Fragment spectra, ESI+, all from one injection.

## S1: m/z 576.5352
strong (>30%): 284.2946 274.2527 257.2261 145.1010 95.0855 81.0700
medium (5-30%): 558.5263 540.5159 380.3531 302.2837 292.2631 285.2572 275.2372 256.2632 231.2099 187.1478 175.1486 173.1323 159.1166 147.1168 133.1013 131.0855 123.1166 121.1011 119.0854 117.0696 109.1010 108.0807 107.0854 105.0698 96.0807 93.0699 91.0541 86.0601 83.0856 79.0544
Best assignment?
Ion C37H70NO3+, likely [M+H]+ of C37H69NO3; structure open. Likely class: Sphingolipids. tR 702 s.
Assigned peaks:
  79.0544: C6H7+
  81.0700: C6H9+
  83.0856: C6H11+
  86.0601: C4H8NO+
  91.0541: C7H7+
  93.0699: C7H9+
  95.0855: C7H11+
  96.0807: C6H10N+
  105.0698: C8H9+
  107.0854: C8H11+
  108.0807: C7H10N+
  109.1010: C8H13+
  117.0696: C9H9+
  119.0854: C9H11+
  121.1011: C9H13+
  123.1166: C9H15+
  131.0855: C10H11+
  133.1013: C10H13+
  145.1010: C11H13+
  147.1168: C11H15+
  159.1166: C12H15+
  173.1323: C13H17+
  175.1486: C13H19+
  187.1478: C14H19+
  231.2099: C17H27+
  256.2632: C16H34NO+
  257.2261: C19H29+
  274.2527: C19H32N+
  275.2372: C19H31O+
  284.2946: C18H38NO+
  285.2572: C21H33+
  292.2631: C19H34NO+
  302.2837: C21H36N+
  380.3531: C24H46NO2+
  540.5159: C37H66NO+
  558.5263: C37H68NO2+

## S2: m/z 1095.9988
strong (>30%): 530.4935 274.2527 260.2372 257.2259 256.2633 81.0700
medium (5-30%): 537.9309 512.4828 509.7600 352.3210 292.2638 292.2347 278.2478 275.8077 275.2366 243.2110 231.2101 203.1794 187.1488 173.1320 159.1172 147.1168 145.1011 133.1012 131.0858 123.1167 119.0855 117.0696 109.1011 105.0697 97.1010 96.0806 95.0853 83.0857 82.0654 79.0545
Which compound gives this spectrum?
Composition C70H131N2O6+; not identified further. Another ion of the same compound would help confirm this. tR 648 s.
Assigned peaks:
  79.0545: C6H7+
  81.0700: C6H9+
  82.0654: C5H8N+
  83.0857: C6H11+
  95.0853: C7H11+
  96.0806: C6H10N+
  97.1010: C7H13+
  105.0697: C8H9+
  109.1011: C8H13+
  117.0696: C9H9+
  119.0855: C9H11+
  123.1167: C9H15+
  131.0858: C10H11+
  133.1012: C10H13+
  145.1011: C11H13+
  147.1168: C11H15+
  159.1172: C12H15+
  173.1320: C13H17+
  187.1488: C14H19+
  203.1794: C15H23+
  231.2101: C17H27+
  243.2110: C18H27+
  256.2633: C16H34NO+
  257.2259: C19H29+
  260.2372: C18H30N+
  274.2527: C19H32N+
  275.2366: C19H31O+
  278.2478: C18H32NO+
  292.2638: C19H34NO+
  352.3210: C22H42NO2+
  512.4828: C35H62NO+

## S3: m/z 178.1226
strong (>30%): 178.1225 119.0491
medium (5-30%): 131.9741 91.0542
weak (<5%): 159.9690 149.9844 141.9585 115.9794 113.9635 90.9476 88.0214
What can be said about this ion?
Composition C11H16NO+; not identified further. tR 881 s.
Assigned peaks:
  91.0542: C7H7+
  119.0491: C8H7O+
  178.1225: C11H16NO+ (precursor)
Ranked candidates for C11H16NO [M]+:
  12% [(E)-2-(4-hydroxyphenyl)ethenyl]-trimethylazanium, C[N+](C)(C)C=Cc1ccc(O)cc1
  10% trimethyl(phenacyl)azanium, C[N+](C)(C)CC(=O)c1ccccc1
  6% trimethyl-(4-methylbenzoyl)azanium, Cc1ccc(C(=O)[N+](C)(C)C)cc1
  5% (2-formylphenyl)methyl-trimethylazanium, C[N+](C)(C)Cc1ccccc1C=O
  67% other

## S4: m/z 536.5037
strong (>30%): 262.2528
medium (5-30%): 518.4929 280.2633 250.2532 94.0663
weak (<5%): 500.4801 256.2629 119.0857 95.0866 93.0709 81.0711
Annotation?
Ion C34H66NO3+, likely [M+H]+ of C34H65NO3; structure open. tR 659 s.
Assigned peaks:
  250.2532: C17H32N+
  262.2528: C18H32N+
  280.2633: C18H34NO+
  518.4929: C34H64NO2+

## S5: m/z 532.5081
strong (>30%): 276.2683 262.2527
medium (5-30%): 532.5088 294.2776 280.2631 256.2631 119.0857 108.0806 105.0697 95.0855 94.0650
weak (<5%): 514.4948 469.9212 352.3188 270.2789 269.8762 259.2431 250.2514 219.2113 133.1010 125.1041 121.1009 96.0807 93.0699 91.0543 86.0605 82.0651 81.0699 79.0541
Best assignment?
Composition C35H66NO2+; not identified further. Likely class: Fatty Acyls. tR 677 s.
Assigned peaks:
  81.0699: C6H9+
  93.0699: C7H9+
  94.0650: C6H8N+
  95.0855: C7H11+
  105.0697: C8H9+
  108.0806: C7H10N+
  119.0857: C9H11+
  133.1010: C10H13+
  256.2631: C16H34NO+
  262.2527: C18H32N+
  270.2789: C17H36NO+
  276.2683: C19H34N+
  280.2631: C18H34NO+
  532.5088: C35H66NO2+ (precursor)

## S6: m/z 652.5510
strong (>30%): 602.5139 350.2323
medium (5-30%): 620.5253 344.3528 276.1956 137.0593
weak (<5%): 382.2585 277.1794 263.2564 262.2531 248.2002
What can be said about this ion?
Composition C39H74NO6+; not identified further. tR 628 s.
Assigned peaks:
  137.0593: C8H9O2+
  276.1956: C17H26NO2+
  344.3528: C21H46NO2+
  350.2323: C20H32NO4+
  602.5139: C38H68NO4+
  620.5253: C38H70NO5+

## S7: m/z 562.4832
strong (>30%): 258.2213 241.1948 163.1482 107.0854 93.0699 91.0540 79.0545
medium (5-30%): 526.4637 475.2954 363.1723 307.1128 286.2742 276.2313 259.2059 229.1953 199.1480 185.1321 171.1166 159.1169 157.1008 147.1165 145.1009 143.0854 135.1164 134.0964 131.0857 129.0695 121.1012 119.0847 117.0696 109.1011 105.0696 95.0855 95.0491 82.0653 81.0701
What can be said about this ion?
Composition C35H64NO4+; not identified further. tR 595 s.
Assigned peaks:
  79.0545: C6H7+
  81.0701: C6H9+
  82.0653: C5H8N+
  91.0540: C7H7+
  93.0699: C7H9+
  95.0491: C6H7O+
  95.0855: C7H11+
  105.0696: C8H9+
  107.0854: C8H11+
  109.1011: C8H13+
  117.0696: C9H9+
  119.0847: C9H11+
  121.1012: C9H13+
  129.0695: C10H9+
  131.0857: C10H11+
  134.0964: C9H12N+
  135.1164: C10H15+
  143.0854: C11H11+
  145.1009: C11H13+
  147.1165: C11H15+
  157.1008: C12H13+
  159.1169: C12H15+
  163.1482: C12H19+
  171.1166: C13H15+
  185.1321: C14H17+
  199.1480: C15H19+
  229.1953: C17H25+
  241.1948: C18H25+
  258.2213: C18H28N+
  259.2059: C18H27O+
  276.2313: C18H30NO+
  286.2742: C17H36NO2+
  526.4637: C35H60NO2+

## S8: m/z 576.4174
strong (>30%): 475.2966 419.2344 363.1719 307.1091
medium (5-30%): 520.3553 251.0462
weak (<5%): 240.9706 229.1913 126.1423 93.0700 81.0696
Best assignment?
Formula only (level 4): ion C34H59NO4P+; adduct uncertain. tR 609 s.
Assigned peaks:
  251.0462: C12H12O4P+
  307.1091: C16H20O4P+
  363.1719: C20H28O4P+
  419.2344: C24H36O4P+
  475.2966: C28H44O4P+
  520.3553: C30H51NO4P+

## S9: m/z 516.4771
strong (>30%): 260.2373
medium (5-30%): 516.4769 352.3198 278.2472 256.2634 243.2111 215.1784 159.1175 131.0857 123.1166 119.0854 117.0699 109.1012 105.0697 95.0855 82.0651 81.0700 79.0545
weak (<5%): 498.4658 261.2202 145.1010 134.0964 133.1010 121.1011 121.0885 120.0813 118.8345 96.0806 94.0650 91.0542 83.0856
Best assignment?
Composition C34H62NO2+; not identified further. tR 632 s.
Assigned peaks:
  79.0545: C6H7+
  81.0700: C6H9+
  82.0651: C5H8N+
  91.0542: C7H7+
  95.0855: C7H11+
  96.0806: C6H10N+
  105.0697: C8H9+
  109.1012: C8H13+
  117.0699: C9H9+
  119.0854: C9H11+
  121.1011: C9H13+
  123.1166: C9H15+
  131.0857: C10H11+
  134.0964: C9H12N+
  145.1010: C11H13+
  159.1175: C12H15+
  215.1784: C16H23+
  243.2111: C18H27+
  256.2634: C16H34NO+
  260.2373: C18H30N+
  278.2472: C18H32NO+
  352.3198: C22H42NO2+
  516.4769: C34H62NO2+ (precursor)

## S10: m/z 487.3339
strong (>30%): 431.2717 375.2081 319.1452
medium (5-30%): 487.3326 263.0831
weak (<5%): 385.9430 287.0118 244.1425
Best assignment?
Ion C30H48O3P+, likely [M+H]+ of C30H47O3P; structure open. Likely class: Benzene and substituted derivatives. tR 567 s.
Assigned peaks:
  263.0831: C14H16O3P+
  319.1452: C18H24O3P+
  375.2081: C22H32O3P+
  431.2717: C26H40O3P+
  487.3326: C30H48O3P+ (precursor)
Ranked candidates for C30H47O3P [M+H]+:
  8% CCP(=O)(Oc1ccc(C(C)(C)C)cc1C(C)(C)C)Oc1ccc(C(C)(C)C)cc1C(C)(C)C (in silico)
  6% bis(2,4-ditert-butyl-6-methylphenyl) hydrogen phosphite, Cc1cc(C(C)(C)C)cc(C(C)(C)C)c1OP(O)Oc1c(C)cc(C(C)(C)C)cc1C(C)(C)C
  4% bis(2,4-ditert-butylphenyl) ethyl phosphite, CCOP(Oc1ccc(C(C)(C)C)cc1C(C)(C)C)Oc1ccc(C(C)(C)C)cc1C(C)(C)C
  4% bis(2,6-ditert-butyl-4-methylphenyl) hydrogen phosphite, Cc1cc(C(C)(C)C)c(OP(O)Oc2c(C(C)(C)C)cc(C)cc2C(C)(C)C)c(C(C)(C)C)c1
  78% other

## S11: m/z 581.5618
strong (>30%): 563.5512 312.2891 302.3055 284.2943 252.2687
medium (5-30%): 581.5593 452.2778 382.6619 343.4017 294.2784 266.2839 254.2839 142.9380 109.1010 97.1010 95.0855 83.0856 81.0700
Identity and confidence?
Composition C36H73N2O3+; not identified further. tR 578 s.
Assigned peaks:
  81.0700: C6H9+
  83.0856: C6H11+
  95.0855: C7H11+
  97.1010: C7H13+
  109.1010: C8H13+
  252.2687: C17H34N+
  254.2839: C17H36N+
  266.2839: C18H36N+
  284.2943: C18H38NO+
  294.2784: C19H36NO+
  302.3055: C18H40NO2+
  312.2891: C19H38NO2+
  563.5512: C36H71N2O2+
  581.5593: C36H73N2O3+ (precursor)

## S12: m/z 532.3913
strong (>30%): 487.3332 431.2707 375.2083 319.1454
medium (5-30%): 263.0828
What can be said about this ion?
Composition C32H55NO3P+; not identified further. Likely class: Benzene and substituted derivatives. tR 567 s.
Assigned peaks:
  263.0828: C14H16O3P+
  319.1454: C18H24O3P+
  375.2083: C22H32O3P+
  431.2707: C26H40O3P+
  487.3332: C30H48O3P+

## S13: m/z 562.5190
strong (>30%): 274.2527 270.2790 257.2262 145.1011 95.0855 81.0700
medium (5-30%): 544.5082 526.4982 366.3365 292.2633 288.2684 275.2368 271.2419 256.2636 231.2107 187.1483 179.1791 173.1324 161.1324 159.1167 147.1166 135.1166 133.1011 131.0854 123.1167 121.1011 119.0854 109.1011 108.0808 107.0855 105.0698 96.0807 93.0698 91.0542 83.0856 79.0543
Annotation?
Lipid Cer 36:3;O2 (C36H67NO3, [M+H]+); chains and positions are not fixed. tR 666 s.
Assigned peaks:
  79.0543: C6H7+
  81.0700: C6H9+
  83.0856: C6H11+
  91.0542: C7H7+
  93.0698: C7H9+
  95.0855: C7H11+
  96.0807: C6H10N+
  105.0698: C8H9+
  107.0855: C8H11+
  108.0808: C7H10N+
  109.1011: C8H13+
  119.0854: C9H11+
  121.1011: C9H13+
  123.1167: C9H15+
  131.0854: C10H11+
  133.1011: C10H13+
  135.1166: C10H15+
  145.1011: C11H13+
  147.1166: C11H15+
  159.1167: C12H15+
  161.1324: C12H17+
  173.1324: C13H17+
  179.1791: C13H23+
  187.1483: C14H19+
  231.2107: C17H27+
  256.2636: C16H34NO+
  257.2262: C19H29+
  270.2790: C17H36NO+
  271.2419: C20H31+
  274.2527: C19H32N+
  275.2368: C19H31O+
  288.2684: C20H34N+
  292.2633: C19H34NO+
  366.3365: C23H44NO2+
  526.4982: C36H64NO+
  544.5082: C36H66NO2+

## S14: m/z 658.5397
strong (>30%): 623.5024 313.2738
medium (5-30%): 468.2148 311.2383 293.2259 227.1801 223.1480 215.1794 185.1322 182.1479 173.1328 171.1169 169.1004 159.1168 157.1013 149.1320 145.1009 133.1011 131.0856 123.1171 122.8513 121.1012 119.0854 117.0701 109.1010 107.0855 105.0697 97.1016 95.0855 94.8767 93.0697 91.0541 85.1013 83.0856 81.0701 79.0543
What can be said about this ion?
Level 3: C41H68O5 | [M+NH4]+ | DG 16:0_22:6 or isomer. (diacylglycerol). tR 692 s.
Assigned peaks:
  91.0541: C7H7+
  93.0697: C7H9+
  95.0855: C7H11+
  97.1016: C7H13+
  105.0697: C8H9+
  107.0855: C8H11+
  109.1010: C8H13+
  117.0701: C9H9+
  119.0854: C9H11+
  121.1012: C9H13+
  123.1171: C9H15+
  131.0856: C10H11+
  133.1011: C10H13+
  145.1009: C11H13+
  157.1013: C12H13+
  159.1168: C12H15+
  169.1004: C13H13+
  171.1169: C13H15+
  173.1328: C13H17+
  185.1322: C14H17+
  223.1480: C17H19+
  227.1801: C17H23+
  293.2259: C22H29+
  313.2738: C19H37O3+

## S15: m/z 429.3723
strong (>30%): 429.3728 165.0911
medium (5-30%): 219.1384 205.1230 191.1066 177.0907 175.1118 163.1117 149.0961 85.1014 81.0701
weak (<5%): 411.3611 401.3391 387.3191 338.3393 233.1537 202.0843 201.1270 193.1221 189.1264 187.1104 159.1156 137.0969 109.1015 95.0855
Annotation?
Composition C29H49O2+; not identified further. Likely class: Prenol lipids. tR 618 s.
Assigned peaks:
  81.0701: C6H9+
  85.1014: C6H13+
  95.0855: C7H11+
  149.0961: C10H13O+
  163.1117: C11H15O+
  165.0911: C10H13O2+
  175.1118: C12H15O+
  177.0907: C11H13O2+
  191.1066: C12H15O2+
  205.1230: C13H17O2+
  219.1384: C14H19O2+
  429.3728: C29H49O2+ (precursor)

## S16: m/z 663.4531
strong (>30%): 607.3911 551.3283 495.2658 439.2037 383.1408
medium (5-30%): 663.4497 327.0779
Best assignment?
[M+H]+ of Tris(2,4-di-tert-butylphenyl)phosphate (C42H63O4P); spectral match. CC(C)(C)c1ccc(OP(=O)(Oc2ccc(C(C)(C)C)cc2C(C)(C)C)Oc2ccc(C(C)(C)C)cc2C(C)(C)C)c(C(C)(C)C)c1. Compound class: Organic acids and derivatives > Organic phosphoric acids and derivatives. tR 706 s.
Assigned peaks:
  383.1408: C22H24O4P+
  439.2037: C26H32O4P+
  495.2658: C30H40O4P+
  551.3283: C34H48O4P+
  607.3911: C38H56O4P+
  663.4497: C42H64O4P+ (precursor)

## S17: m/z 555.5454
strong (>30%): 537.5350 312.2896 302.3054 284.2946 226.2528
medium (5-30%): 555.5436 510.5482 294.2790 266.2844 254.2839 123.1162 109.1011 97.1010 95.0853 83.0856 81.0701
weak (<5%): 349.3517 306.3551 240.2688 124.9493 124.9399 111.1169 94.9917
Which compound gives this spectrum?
Ion C34H71N2O3+, likely [M+H]+ of C34H70N2O3; structure open. Likely class: Sphingolipids. tR 565 s.
Assigned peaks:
  81.0701: C6H9+
  83.0856: C6H11+
  95.0853: C7H11+
  97.1010: C7H13+
  109.1011: C8H13+
  111.1169: C8H15+
  123.1162: C9H15+
  226.2528: C15H32N+
  254.2839: C17H36N+
  266.2844: C18H36N+
  284.2946: C18H38NO+
  294.2790: C19H36NO+
  302.3054: C18H40NO2+
  312.2896: C19H38NO2+
  537.5350: C34H69N2O2+
  555.5436: C34H71N2O3+ (precursor)

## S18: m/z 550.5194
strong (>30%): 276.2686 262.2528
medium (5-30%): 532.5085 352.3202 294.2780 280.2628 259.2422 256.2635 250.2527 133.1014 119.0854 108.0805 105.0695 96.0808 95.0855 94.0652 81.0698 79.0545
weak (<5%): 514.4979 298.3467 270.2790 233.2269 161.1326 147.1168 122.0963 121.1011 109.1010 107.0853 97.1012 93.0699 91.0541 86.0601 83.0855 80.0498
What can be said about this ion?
Ion C35H68NO3+, likely [M+H]+ of C35H67NO3; structure open. tR 676 s.
Assigned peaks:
  79.0545: C6H7+
  81.0698: C6H9+
  93.0699: C7H9+
  94.0652: C6H8N+
  95.0855: C7H11+
  96.0808: C6H10N+
  105.0695: C8H9+
  107.0853: C8H11+
  108.0805: C7H10N+
  119.0854: C9H11+
  122.0963: C8H12N+
  133.1014: C10H13+
  147.1168: C11H15+
  250.2527: C17H32N+
  256.2635: C16H34NO+
  259.2422: C19H31+
  262.2528: C18H32N+
  270.2790: C17H36NO+
  276.2686: C19H34N+
  280.2628: C18H34NO+
  294.2780: C19H36NO+
  352.3202: C22H42NO2+
  514.4979: C35H64NO+
  532.5085: C35H66NO2+

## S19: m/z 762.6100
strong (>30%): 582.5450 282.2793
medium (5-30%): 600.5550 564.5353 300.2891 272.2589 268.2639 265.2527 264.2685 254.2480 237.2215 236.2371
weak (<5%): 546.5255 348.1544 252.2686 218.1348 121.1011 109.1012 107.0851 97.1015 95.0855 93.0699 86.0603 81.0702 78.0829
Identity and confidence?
Ion C42H84NO10+, likely [M+H]+ of C42H83NO10; structure open. Likely class: Sphingolipids. tR 618 s.
Assigned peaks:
  86.0603: C4H8NO+
  93.0699: C7H9+
  236.2371: C16H30N+
  237.2215: C16H29O+
  254.2480: C16H32NO+
  264.2685: C18H34N+
  265.2527: C18H33O+
  268.2639: C17H34NO+
  272.2589: C16H34NO2+
  282.2793: C18H36NO+
  300.2891: C18H38NO2+
  564.5353: C36H70NO3+
  582.5450: C36H72NO4+
  600.5550: C36H74NO5+

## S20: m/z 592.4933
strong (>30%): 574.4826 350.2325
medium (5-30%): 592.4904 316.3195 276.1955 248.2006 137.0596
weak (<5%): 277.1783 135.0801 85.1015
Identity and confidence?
Formula C36H65NO5 ([M+H]+), rings plus double bonds: 5. No structure assigned. tR 598 s.
Assigned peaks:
  137.0596: C8H9O2+
  248.2006: C16H26NO+
  276.1955: C17H26NO2+
  350.2325: C20H32NO4+
  574.4826: C36H64NO4+
  592.4904: C36H66NO5+ (precursor)

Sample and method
Sample origin: Tunicata
MS platform: 6545 Q-TOF LC/MS
Study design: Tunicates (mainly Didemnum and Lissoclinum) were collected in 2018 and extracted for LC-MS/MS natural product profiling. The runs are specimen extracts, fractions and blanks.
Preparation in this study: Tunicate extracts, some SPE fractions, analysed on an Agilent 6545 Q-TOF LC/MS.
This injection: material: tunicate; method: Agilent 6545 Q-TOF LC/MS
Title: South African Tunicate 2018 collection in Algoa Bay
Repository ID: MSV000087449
